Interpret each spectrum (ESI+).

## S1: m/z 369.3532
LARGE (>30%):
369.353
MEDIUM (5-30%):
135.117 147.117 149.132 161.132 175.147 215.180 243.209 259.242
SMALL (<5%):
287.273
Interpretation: The ion is C27H45+. It comes off at 6.0 min.
Annotated peaks: 135.117: C10H15+; 147.117: C11H15+; 149.132: C11H17+; 161.132: C12H17+; 175.147: C13H19+ loss of C14H26; 215.180: C16H23+ loss of C11H22; 243.209: C18H27+ loss of C9H18; 259.242: C19H31+ loss of C8H14; 287.273: C21H35+ loss of C6H10; 369.353: precursor

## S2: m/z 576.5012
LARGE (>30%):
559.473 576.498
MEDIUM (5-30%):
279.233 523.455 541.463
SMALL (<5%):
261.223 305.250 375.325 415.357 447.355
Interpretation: Likely formula C36H62O4 ([M+NH4]+, ion C36H66NO4+). It comes off at 4.3 min.
Annotated peaks: 279.233: C18H31O2+; 541.463: C36H61O3+ loss of H2O + NH3; 559.473: C36H63O4+ loss of NH3; 576.498: precursor

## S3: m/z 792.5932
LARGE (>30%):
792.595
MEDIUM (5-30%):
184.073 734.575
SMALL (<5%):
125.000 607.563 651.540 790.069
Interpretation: ether phosphatidylcholine; PC O-38:6; C46H82NO7P; [M+H]+. It comes off at 6.5 min.
Annotated peaks: 184.073: C5H15NO4P+; 792.595: precursor

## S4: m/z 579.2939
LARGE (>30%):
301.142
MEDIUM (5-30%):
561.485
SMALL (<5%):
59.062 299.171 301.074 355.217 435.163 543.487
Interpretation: The ion is C32H44NaO8+. It comes off at 2.0 min.

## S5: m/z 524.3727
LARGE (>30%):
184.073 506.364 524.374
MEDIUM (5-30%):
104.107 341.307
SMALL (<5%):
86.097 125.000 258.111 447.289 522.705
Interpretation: [M+H]+ of LPC 18:0, C26H54NO7P (rule-based lipid annotation). It comes off at 2.4 min.
Annotated peaks: 86.097: C5H12N+; 104.107: C5H14NO+; 125.000: C2H6O4P+; 184.073: C5H15NO4P+; 447.289: C23H44O6P+ loss of C3H11NO; 524.374: precursor

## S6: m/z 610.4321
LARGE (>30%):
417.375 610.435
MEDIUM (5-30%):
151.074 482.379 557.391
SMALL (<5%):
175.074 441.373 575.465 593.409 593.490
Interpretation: The ion is C34H60NO8+. Class: Prenol lipids. It comes off at 3.0 min.
Annotated peaks: 151.074: C9H11O2+; 417.375: C28H49O2+ loss of C6H11NO6; 441.373: C30H49O2+ loss of C4H11NO6; 557.391: C30H55NO8+•; 610.435: precursor

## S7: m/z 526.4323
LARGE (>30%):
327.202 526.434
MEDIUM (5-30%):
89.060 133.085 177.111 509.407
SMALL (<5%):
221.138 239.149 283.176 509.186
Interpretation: Likely formula C27H56O8 ([M+NH4]+, ion C27H60NO8+). Class: Organooxygen compounds. It comes off at 1.9 min.
Annotated peaks: 283.176: C12H27O7+; 327.202: C14H31O8+ loss of C13H29N; 509.407: C27H57O8+ loss of NH3; 526.434: precursor

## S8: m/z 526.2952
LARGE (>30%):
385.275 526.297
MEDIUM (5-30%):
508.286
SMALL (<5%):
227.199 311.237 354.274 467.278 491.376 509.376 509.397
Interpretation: LPE 22:6, C27H44NO7P, [M+H]+; lysophosphatidylethanolamine by its class-specific fragments. It comes off at 1.3 min.
Annotated peaks: 227.199: C14H27O2+; 385.275: C25H37O3+ loss of C2H8NO4P; 526.297: precursor

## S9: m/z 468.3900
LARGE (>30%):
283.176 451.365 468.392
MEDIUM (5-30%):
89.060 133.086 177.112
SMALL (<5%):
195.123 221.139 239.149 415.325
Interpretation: Likely formula C24H50O7 ([M+NH4]+, ion C24H54NO7+). It comes off at 1.7 min.
Annotated peaks: 283.176: C12H27O7+ loss of C12H27N; 451.365: C24H51O7+ loss of NH3; 468.392: precursor
Ranked candidates for C24H50O7 [M+NH4]+: 45% Hexaethylene glycol monododecyl ether, CCCCCCCCCCCCOCCOCCOCCOCCOCCOCCO; 4% CCCCCCCCCCC(C)OCCOCCOCCOCCOCCOCCO (in silico); 3% CCCCCCCC(CCCC)OCCOCCOCCOCCOCCOCCO; 48% something else

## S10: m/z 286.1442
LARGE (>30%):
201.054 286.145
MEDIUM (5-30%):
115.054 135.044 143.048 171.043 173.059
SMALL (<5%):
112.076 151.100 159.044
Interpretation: Neutral formula C17H19NO3 ([M+H]+); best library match Piperine, SMILES C(=O)(C=CC=Cc1ccc2c(c1)OCO2)N1CCCCC1. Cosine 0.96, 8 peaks. It comes off at 0.6 min.
Annotated peaks: 115.054: C9H7+ loss of C8H13NO3; 135.044: C8H7O2+ loss of C9H13NO; 143.048: C10H7O+ loss of C7H13NO2; 159.044: C10H7O2+ loss of C7H13NO; 171.043: C11H7O2+ loss of C6H13NO; 173.059: C11H9O2+ (*C=CC=Cc1ccc2c(c1)OCO2); 201.054: C12H9O3+ (*C(=O)C=CC=Cc1ccc2c(c1)OCO2); 286.145: precursor

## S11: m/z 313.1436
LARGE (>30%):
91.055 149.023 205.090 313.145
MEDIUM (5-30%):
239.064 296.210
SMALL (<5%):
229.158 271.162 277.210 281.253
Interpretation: Unassigned. It comes off at 3.2 min.

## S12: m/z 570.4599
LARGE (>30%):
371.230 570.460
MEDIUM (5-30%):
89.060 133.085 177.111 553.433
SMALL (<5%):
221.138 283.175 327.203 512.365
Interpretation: Likely formula C29H60O9 ([M+NH4]+, ion C29H64NO9+). Class: Organooxygen compounds. It comes off at 1.9 min.
Annotated peaks: 89.060: C4H9O2+; 133.085: C6H13O3+; 177.111: C8H17O4+; 221.138: C10H21O5+; 327.203: C14H31O8+; 371.230: C16H35O9+ loss of C13H29N; 553.433: C29H61O9+ loss of NH3; 570.460: precursor
Ranked candidates for C29H60O9 [M+NH4]+: 23% CCCCCCCCCCCC(C)OCCOCCOCCOCCOCCOCCOCCOCCO; 6% CCCCCCCCCCCCCOCCOCCOCCOCCOCCOCCOCCOCCO; 3% CCCCCCC(CCCCCC)OCCOCCOCCOCCOCCOCCOCCOCCO (in silico); 68% something else

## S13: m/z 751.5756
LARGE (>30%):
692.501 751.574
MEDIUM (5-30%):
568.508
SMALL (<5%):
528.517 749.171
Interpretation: Lipid SM 36:2;O2 (C41H81N2O6P, [M+Na]+); chains and positions are not fixed. It comes off at 6.0 min.
Annotated peaks: 692.501: C38H72NNaO6P+ loss of C3H9N; 751.574: precursor

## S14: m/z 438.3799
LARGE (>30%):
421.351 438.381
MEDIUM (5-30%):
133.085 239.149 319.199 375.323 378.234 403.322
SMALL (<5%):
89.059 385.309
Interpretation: Likely formula C23H48O6 ([M+NH4]+, ion C23H52NO6+). Class: Organooxygen compounds. It comes off at 1.8 min.
Annotated peaks: 239.149: C10H23O6+ loss of C13H29N; 421.351: C23H49O6+ loss of NH3; 438.381: precursor
Ranked candidates for C23H48O6 [M+NH4]+: 36% 2-[2-[2-[2-(2-tridecoxyethoxy)ethoxy]ethoxy]ethoxy]ethanol, CCCCCCCCCCCCCOCCOCCOCCOCCOCCO; 64% something else

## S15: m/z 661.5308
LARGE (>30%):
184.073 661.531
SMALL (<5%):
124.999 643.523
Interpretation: Likely formula C36H73N2O6P ([M+H]+, ion C36H74N2O6P+). Class: Sphingolipids. It comes off at 4.7 min.
Annotated peaks: 184.073: C5H15NO4P+; 661.531: precursor

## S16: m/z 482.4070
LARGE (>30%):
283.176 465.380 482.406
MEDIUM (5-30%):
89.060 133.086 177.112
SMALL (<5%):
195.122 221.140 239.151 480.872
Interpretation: Likely formula C25H52O7 ([M+NH4]+, ion C25H56NO7+). Class: Organooxygen compounds. It comes off at 2.1 min.
Annotated peaks: 283.176: C12H27O7+ loss of C13H29N; 465.380: C25H53O7+ loss of NH3; 482.406: precursor
Ranked candidates for C25H52O7 [M+NH4]+: 22% CCCCCCCCCCCCCOCCOCCOCCOCCOCCOCCO; 10% CCCCCCCCCCCC(C)OCCOCCOCCOCCOCCOCCO (in silico); 68% something else

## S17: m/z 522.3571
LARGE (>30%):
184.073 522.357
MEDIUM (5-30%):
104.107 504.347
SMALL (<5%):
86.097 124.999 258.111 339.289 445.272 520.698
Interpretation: Fragments are those of a lysophosphatidylcholine. Mass fits LPC 18:1, C26H52NO7P, as [M+H]+. Double-bond position and branching are not determined. It comes off at 1.8 min.
Annotated peaks: 86.097: C5H12N+; 104.107: C5H14NO+; 124.999: C2H6O4P+; 184.073: C5H15NO4P+; 339.289: C21H39O3+ loss of C5H14NO4P; 504.347: C26H51NO6P+ loss of H2O; 522.357: precursor

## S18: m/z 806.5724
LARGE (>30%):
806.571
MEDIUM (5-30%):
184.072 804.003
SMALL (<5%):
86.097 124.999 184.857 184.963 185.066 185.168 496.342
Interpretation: [M+H]+ of PC 38:6, C46H80NO8P (rule-based lipid annotation). It comes off at 6.1 min.
Annotated peaks: 86.097: C5H12N+; 124.999: C2H6O4P+; 184.072: C5H15NO4P+; 806.571: precursor

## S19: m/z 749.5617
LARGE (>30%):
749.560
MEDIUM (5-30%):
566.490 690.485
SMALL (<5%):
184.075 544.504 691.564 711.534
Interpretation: Likely formula C41H79N2O6P ([M+Na]+, ion C41H79N2NaO6P+). It comes off at 5.5 min.
Annotated peaks: 184.075: C12H10NO+; 690.485: C38H70NNaO6P+ loss of C3H9N; 749.560: precursor

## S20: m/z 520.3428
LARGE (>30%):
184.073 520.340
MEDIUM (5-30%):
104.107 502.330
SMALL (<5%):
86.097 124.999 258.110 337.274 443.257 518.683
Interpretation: [M+H]+ of LPC 18:2, C26H50NO7P (rule-based lipid annotation). It comes off at 1.4 min.
Annotated peaks: 86.097: C5H12N+; 104.107: C5H14NO+; 124.999: C2H6O4P+; 184.073: C5H15NO4P+; 258.110: C8H21NO6P+; 337.274: C21H37O3+ loss of C5H14NO4P; 502.330: C26H49NO6P+ loss of H2O; 520.340: precursor

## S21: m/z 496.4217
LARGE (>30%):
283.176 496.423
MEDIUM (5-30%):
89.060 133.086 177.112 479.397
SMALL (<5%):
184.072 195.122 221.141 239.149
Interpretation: Likely formula C26H54O7 ([M+NH4]+, ion C26H58NO7+). Class: Organooxygen compounds. It comes off at 2.4 min.
Annotated peaks: 283.176: C12H27O7+; 479.397: C26H55O7+ loss of NH3; 496.423: precursor
Ranked candidates for C26H54O7 [M+NH4]+: 30% 3,6,9,12,15,18-Hexaoxadotriacontan-1-ol, CCCCCCCCCCCCCCOCCOCCOCCOCCOCCOCCO; 7% CCCCCCCCCCCCC(C)OCCOCCOCCOCCOCCOCCO (in silico); 63% something else

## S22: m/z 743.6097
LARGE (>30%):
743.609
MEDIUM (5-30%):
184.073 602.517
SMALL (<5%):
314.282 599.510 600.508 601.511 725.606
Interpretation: sphingomyelin; SM 37:2;O2; C42H83N2O6P; [M+H]+. It comes off at 6.4 min.
Annotated peaks: 184.073: C5H15NO4P+; 600.508: C35H71NO4P+ loss of C7H13NO2; 743.609: precursor

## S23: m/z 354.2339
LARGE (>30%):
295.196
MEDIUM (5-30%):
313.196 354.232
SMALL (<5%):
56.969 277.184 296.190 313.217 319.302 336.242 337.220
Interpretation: Not annotated. It comes off at 2.2 min.

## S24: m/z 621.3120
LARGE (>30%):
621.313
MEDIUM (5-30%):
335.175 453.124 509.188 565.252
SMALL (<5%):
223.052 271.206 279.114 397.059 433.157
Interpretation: Likely formula C33H50O7P2 ([M+H]+, ion C33H51O7P2+). It comes off at 4.6 min.
Annotated peaks: 223.052: C11H12O3P+; 271.206: C19H27O+; 279.114: C15H20O3P+; 397.059: C17H19O7P2+; 453.124: C21H27O7P2+ loss of C12H24; 509.188: C25H35O7P2+ loss of C8H16; 621.313: precursor
Ranked candidates for C33H50O7P2 [M+H]+: 30% CC(C)(C)c1ccc(OP2OCC3(CO2)COP(=O)(Oc2ccc(C(C)(C)C)cc2C(C)(C)C)OC3)c(C(C)(C)C)c1; 4% CC(C)(C)c1ccc(OP2(=O)OCC3(CO2)COP(=O)(c2ccc(C(C)(C)C)cc2C(C)(C)C)OC3)c(C(C)(C)C)c1 (in silico); 66% something else

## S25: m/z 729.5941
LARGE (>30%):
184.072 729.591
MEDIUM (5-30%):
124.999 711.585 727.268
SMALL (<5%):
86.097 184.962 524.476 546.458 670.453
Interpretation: Lipid: SM 36:2;O2 (C41H81N2O6P, [M+H]+). Only the total of carbons and double bonds is known. It comes off at 6.0 min.
Annotated peaks: 124.999: C2H6O4P+; 184.072: C5H15NO4P+; 729.591: precursor

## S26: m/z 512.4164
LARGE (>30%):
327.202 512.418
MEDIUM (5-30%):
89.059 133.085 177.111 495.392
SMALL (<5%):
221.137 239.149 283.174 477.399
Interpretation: Likely formula C26H54O8 ([M+NH4]+, ion C26H58NO8+). It comes off at 1.6 min.
Annotated peaks: 89.059: C4H9O2+; 133.085: C6H13O3+; 177.111: C8H17O4+; 327.202: C14H31O8+ loss of C12H27N; 512.418: precursor
Ranked candidates for C26H54O8 [M+NH4]+: 18% Dodecylheptaglycol, CCCCCCCCCCCCOCCOCCOCCOCCOCCOCCOCCO; 7% CCCCCCCCCCC(C)OCCOCCOCCOCCOCCOCCOCCO (in silico); 6% CCCCCCCC(CCCC)OCCOCCOCCOCCOCCOCCOCCO; 69% something else

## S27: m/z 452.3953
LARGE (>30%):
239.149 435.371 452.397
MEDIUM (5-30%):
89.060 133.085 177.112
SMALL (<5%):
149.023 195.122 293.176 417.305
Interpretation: Likely formula C24H50O6 ([M+NH4]+, ion C24H54NO6+). It comes off at 2.5 min.
Annotated peaks: 195.122: C8H19O5+; 239.149: C10H23O6+; 435.371: C24H51O6+ loss of NH3; 452.397: precursor
Ranked candidates for C24H50O6 [M+NH4]+: 43% CCCCCCCCCCCCCCOCCOCCOCCOCCOCCO; 5% CCCCCCCCCCCCC(C)OCCOCCOCCOCCOCCO (in silico); 52% something else

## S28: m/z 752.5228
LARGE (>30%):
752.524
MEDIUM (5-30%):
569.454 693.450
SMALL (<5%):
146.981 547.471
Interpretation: Likely formula C40H76NO8P ([M+Na]+, ion C40H76NNaO8P+). It comes off at 5.6 min.
Annotated peaks: 146.981: C2H5NaO4P+; 693.450: C37H67NaO8P+ loss of C3H9N; 752.524: precursor

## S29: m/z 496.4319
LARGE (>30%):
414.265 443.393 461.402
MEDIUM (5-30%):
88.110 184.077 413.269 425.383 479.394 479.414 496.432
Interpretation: Unassigned. It comes off at 3.6 min.

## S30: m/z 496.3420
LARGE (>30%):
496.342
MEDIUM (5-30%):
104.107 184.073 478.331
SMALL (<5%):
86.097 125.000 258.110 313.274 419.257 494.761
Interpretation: Fragments are those of a lysophosphatidylcholine. Mass fits LPC 16:0, C24H50NO7P, as [M+H]+. It comes off at 1.7 min.
Annotated peaks: 104.107: C5H14NO+; 125.000: C2H6O4P+; 184.073: C5H15NO4P+; 313.274: C19H37O3+ loss of C5H14NO4P; 478.331: C24H49NO6P+ loss of H2O; 496.342: precursor

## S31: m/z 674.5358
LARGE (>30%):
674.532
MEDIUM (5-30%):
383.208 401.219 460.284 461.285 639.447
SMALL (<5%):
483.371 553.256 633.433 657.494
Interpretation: Unknown. It comes off at 2.2 min.

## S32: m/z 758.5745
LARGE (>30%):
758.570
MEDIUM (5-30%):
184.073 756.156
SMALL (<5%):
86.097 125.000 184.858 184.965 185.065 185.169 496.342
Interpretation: phosphatidylcholine; PC 34:2; C42H80NO8P; [M+H]+. It comes off at 6.2 min.
Annotated peaks: 86.097: C5H12N+; 125.000: C2H6O4P+; 184.073: C5H15NO4P+; 496.342: C24H51NO7P+; 758.570: precursor

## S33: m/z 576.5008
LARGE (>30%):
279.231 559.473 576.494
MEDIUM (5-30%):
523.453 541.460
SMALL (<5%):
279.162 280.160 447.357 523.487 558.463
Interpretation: Likely formula C36H62O4 ([M+NH4]+, ion C36H66NO4+). It comes off at 3.8 min.
Annotated peaks: 279.231: C18H31O2+; 523.453: C36H59O2+ loss of 2 H2O + NH3; 541.460: C36H61O3+ loss of H2O + NH3; 559.473: C36H63O4+ loss of NH3; 576.494: precursor

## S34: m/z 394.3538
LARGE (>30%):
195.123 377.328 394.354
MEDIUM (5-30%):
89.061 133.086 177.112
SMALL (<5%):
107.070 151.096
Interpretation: Likely formula C21H44O5 ([M+NH4]+, ion C21H48NO5+). It comes off at 2.2 min.
Annotated peaks: 151.096: C6H15O4+; 195.123: C8H19O5+ loss of C13H29N; 377.328: C21H45O5+ loss of NH3; 394.354: precursor
Ranked candidates for C21H44O5 [M+NH4]+: 26% 2-[2-[2-(2-tridecoxyethoxy)ethoxy]ethoxy]ethanol, CCCCCCCCCCCCCOCCOCCOCCOCCO; 3% 2-[2-[2-[2-(11-methyldodecoxy)ethoxy]ethoxy]ethoxy]ethanol, CC(C)CCCCCCCCCCOCCOCCOCCOCCO; 71% something else

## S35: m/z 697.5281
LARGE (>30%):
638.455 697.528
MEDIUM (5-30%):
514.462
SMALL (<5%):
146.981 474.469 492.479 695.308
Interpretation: Lipid SM 32:1;O2 (C37H75N2O6P, [M+Na]+); chains and positions are not fixed. It comes off at 5.1 min.
Annotated peaks: 638.455: C34H66NNaO6P+ loss of C3H9N; 697.528: precursor

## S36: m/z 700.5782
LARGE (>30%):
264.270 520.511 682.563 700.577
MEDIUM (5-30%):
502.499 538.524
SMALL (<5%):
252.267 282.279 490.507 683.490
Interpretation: Head-group and chain ions give hexosylceramide: HexCer 18:1;O2/16:0, C40H77NO8, [M+H]+. It comes off at 6.2 min.
Annotated peaks: 264.270: C18H34N+; 282.279: C18H36NO+; 502.499: C34H64NO+ loss of C6H14O7; 520.511: C34H66NO2+ loss of C6H12O6; 682.563: C40H76NO7+ loss of H2O; 700.577: precursor

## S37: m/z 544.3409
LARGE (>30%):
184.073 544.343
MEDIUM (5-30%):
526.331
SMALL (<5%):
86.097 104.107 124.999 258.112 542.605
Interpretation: lysophosphatidylcholine; LPC 20:4; C28H50NO7P; [M+H]+. It comes off at 1.2 min.
Annotated peaks: 104.107: C5H14NO+; 184.073: C5H15NO4P+; 526.331: C28H49NO6P+ loss of H2O; 544.343: precursor

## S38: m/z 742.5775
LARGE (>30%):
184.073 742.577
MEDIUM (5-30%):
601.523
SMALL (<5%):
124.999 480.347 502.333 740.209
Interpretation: ether phosphatidylcholine; PC O-34:3; C42H80NO7P; [M+H]+. Only the total of carbons and double bonds is known. It comes off at 6.5 min.
Annotated peaks: 184.073: C5H15NO4P+; 742.577: precursor

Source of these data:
Organism or sample type: Homo sapiens
Sample: material: plasma; method: reversed-phase LC-MS QTOF positive mode; clinical group: Diabetic; neuropathy: Neuropathy
Study: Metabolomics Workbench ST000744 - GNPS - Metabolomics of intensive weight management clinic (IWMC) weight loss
